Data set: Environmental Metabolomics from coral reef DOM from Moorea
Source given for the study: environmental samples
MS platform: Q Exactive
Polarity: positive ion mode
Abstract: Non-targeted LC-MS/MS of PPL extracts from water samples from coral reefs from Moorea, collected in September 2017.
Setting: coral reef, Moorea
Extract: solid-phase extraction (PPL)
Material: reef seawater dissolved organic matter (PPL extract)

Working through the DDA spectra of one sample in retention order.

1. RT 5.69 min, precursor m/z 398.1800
(89.0598, 37) "C4H9O2+"
(303.1224, 48) "C17H19O5+ loss of C2H9NO3"
(317.1383, 47) "C18H21O5+ loss of CH7NO3"
(331.1177, 43) "C18H19O6+ loss of CH9NO2"
(335.1492, 52) "C18H23O6+ loss of CH5NO2"
(345.1329, 39) "C19H21O6+ loss of 2 H2O + NH3"
(349.1288, 48) "C18H21O7+ loss of CH7NO"
(363.1437, 100) "C19H23O7+ loss of H2O + NH3"
(363.1814, 43)
(381.1533, 89) "C19H25O8+ loss of NH3"
Likely formula C19H24O8 ([M+NH4]+, ion C19H28NO8+). (p = 0.96)

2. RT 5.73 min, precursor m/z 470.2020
(311.1278, 45) "C19H19O4+ loss of C3H13NO6"
(329.1385, 73) "C19H21O5+ loss of C3H11NO5"
(357.1330, 53) "C20H21O6+ loss of C2H11NO4"
(375.1441, 71) "C20H23O7+ loss of C2H9NO3"
(389.1600, 70) "C21H25O7+ loss of CH7NO3"
(403.1369, 60)
(417.1509, 67)
(421.1500, 76) "C21H25O9+ loss of CH7NO"
(435.1643, 100) "C22H27O9+ loss of H2O + NH3"
(447.3476, 46)
Composition C22H32NO10+; not identified further. (p = 1.00)

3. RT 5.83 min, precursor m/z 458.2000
(89.0598, 21) "C4H9O2+"
(117.0547, 100) "C5H9O3+"
(131.0706, 20) "C6H11O3+"
(285.1121, 19)
(345.1337, 20) "C19H21O6+ loss of C2H11NO4"
(363.1443, 27) "C19H23O7+ loss of C2H9NO3"
(391.1384, 28) "C20H23O8+ loss of CH9NO2"
(405.1515, 19)
(409.1514, 22) "C20H25O9+ loss of CH7NO"
(423.1663, 30) "C21H27O9+ loss of H2O + NH3"
Likely formula C21H28O10 ([M+NH4]+, ion C21H32NO10+). (p = 0.94)

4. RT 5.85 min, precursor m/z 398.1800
(117.0547, 61) "C5H9O3+"
(303.1224, 50) "C17H19O5+ loss of C2H9NO3"
(317.1382, 50) "C18H21O5+ loss of CH7NO3"
(331.1176, 40) "C18H19O6+ loss of CH9NO2"
(335.1491, 52) "C18H23O6+ loss of CH5NO2"
(345.1331, 35) "C19H21O6+ loss of 2 H2O + NH3"
(349.1281, 58) "C18H21O7+ loss of CH7NO"
(363.1438, 100) "C19H23O7+ loss of H2O + NH3"
(363.1814, 37)
(381.1532, 94) "C19H25O8+ loss of NH3"
Composition C19H28NO8+; not identified further. (p = 1.00)

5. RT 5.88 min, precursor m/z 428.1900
(117.0548, 100) "C5H9O3+"
(315.1225, 69) "C18H19O5+ loss of C2H11NO4"
(333.1332, 74) "C18H21O6+ loss of C2H9NO3"
(347.1492, 62) "C19H23O6+ loss of CH7NO3"
(361.1284, 70) "C19H21O7+ loss of CH9NO2"
(365.1602, 63) "C19H25O7+ loss of CH5NO2"
(375.1411, 55)
(379.1394, 82) "C19H23O8+ loss of CH7NO"
(393.1532, 98) "C20H25O8+ loss of H2O + NH3"
(411.1654, 68) "C20H27O9+ loss of NH3"
Composition C20H30NO9+; not identified further. (p = 1.00)

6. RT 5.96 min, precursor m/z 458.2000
(117.0547, 83) "C5H9O3+"
(317.1386, 59) "C18H21O5+ loss of C3H11NO5"
(345.1336, 86) "C19H21O6+ loss of C2H11NO4"
(363.1442, 76) "C19H23O7+ loss of C2H9NO3"
(373.1252, 56)
(377.1620, 61)
(391.1387, 97) "C20H23O8+ loss of CH9NO2"
(405.1502, 60)
(409.1491, 100) "C20H25O9+ loss of CH7NO"
(423.1655, 100) "C21H27O9+ loss of H2O + NH3"
Composition C21H32NO10+; not identified further. (p = 1.00)

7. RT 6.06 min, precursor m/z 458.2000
(89.0598, 44) "C4H9O2+"
(115.0754, 22) "C6H11O2+"
(127.0754, 100) "C7H11O2+"
(133.0860, 37) "C6H13O3+"
(331.1174, 15) "C18H19O6+ loss of C3H13NO4"
(345.1330, 21) "C19H21O6+ loss of C2H11NO4"
(363.1437, 19) "C19H23O7+ loss of C2H9NO3"
(391.1380, 26) "C20H23O8+ loss of CH9NO2"
(409.1506, 21) "C20H25O9+ loss of CH7NO"
(423.1642, 24) "C21H27O9+ loss of H2O + NH3"
Likely formula C21H28O10 ([M+NH4]+, ion C21H32NO10+). (p = 0.95)

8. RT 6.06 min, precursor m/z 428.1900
(89.0598, 86) "C4H9O2+"
(133.0860, 51) "C6H13O3+"
(315.1224, 61) "C18H19O5+ loss of C2H11NO4"
(333.1330, 84) "C18H21O6+ loss of C2H9NO3"
(347.1490, 61) "C19H23O6+ loss of CH7NO3"
(361.1279, 72) "C19H21O7+ loss of CH9NO2"
(365.1598, 62) "C19H25O7+ loss of CH5NO2"
(379.1378, 77) "C19H23O8+ loss of CH7NO"
(393.1540, 100) "C20H25O8+ loss of H2O + NH3"
(411.1637, 63) "C20H27O9+ loss of NH3"
Likely formula C20H26O9 ([M+NH4]+, ion C20H30NO9+). (p = 0.93)

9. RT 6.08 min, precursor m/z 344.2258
(89.0420, 10) "C4H9S+"
(97.1012, 5) "C7H13+"
(135.1168, 14) "C10H15+"
(152.1434, 17) "C10H18N+ loss of C8H16O3S"
(180.1384, 6) "C11H18NO+ loss of C7H16O2S"
(212.1646, 100) "C12H22NO2+ loss of C6H12OS"
(264.1957, 16) "C16H26NO2+ loss of C2H8OS"
(296.2218, 5) "C17H30NO3+ loss of CH4S"
(312.1988, 5) "C17H30NO2S+ loss of CH4O"
(344.2246, 21) "C18H34NO3S+ precursor"
Best formula C18H33NO3S as [M+H]+; not identified further.

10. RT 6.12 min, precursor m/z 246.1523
(93.0699, 7) "C7H9+ loss of C5H15NO2S"
(107.0855, 6) "C8H11+ loss of C4H13NO2S"
(109.1012, 6) "C8H13+ loss of C4H11NO2S"
(113.0419, 4) "C6H9S+ loss of C6H15NO2"
(127.0575, 8) "C7H11S+ loss of C5H13NO2"
(135.1167, 21) "C10H15+ loss of C2H9NO2S"
(169.1045, 100) "C10H17S+ loss of C2H7NO2"
(186.1310, 4)
(197.0995, 4)
(229.1257, 30) "C12H21O2S+ loss of NH3"
Composition C12H24NO2S+; not identified further. (p = 1.00)

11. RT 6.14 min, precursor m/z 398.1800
(133.1013, 39) "C10H13+"
(159.0654, 63) "C7H11O4+"
(303.1223, 61) "C17H19O5+ loss of C2H9NO3"
(317.1382, 49) "C18H21O5+ loss of CH7NO3"
(331.1176, 45) "C18H19O6+ loss of CH9NO2"
(335.1487, 63) "C18H23O6+ loss of CH5NO2"
(349.1284, 67) "C18H21O7+ loss of CH7NO"
(363.1433, 100) "C19H23O7+ loss of H2O + NH3"
(363.1814, 61)
(381.1542, 75) "C19H25O8+ loss of NH3"
Composition C19H28NO8+; not identified further. (p = 1.00)

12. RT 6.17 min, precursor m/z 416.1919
(186.1279, 61) "C13H16N+"
(275.1277, 57) "C16H19O4+ loss of C3H11NO5"
(289.1065, 59) "C16H17O5+ loss of C3H13NO4"
(303.1221, 74) "C17H19O5+ loss of C2H11NO4"
(307.1175, 59) "C16H19O6+ loss of C3H11NO3"
(321.1332, 100) "C17H21O6+ loss of C2H9NO3"
(339.1437, 60) "C17H23O7+ loss of C2H7NO2"
(349.1283, 100) "C18H21O7+ loss of CH9NO2"
(367.1385, 94) "C18H23O8+ loss of CH7NO"
(381.1536, 95) "C19H25O8+ loss of H2O + NH3"
Composition C19H30NO9+; not identified further. (p = 1.00)
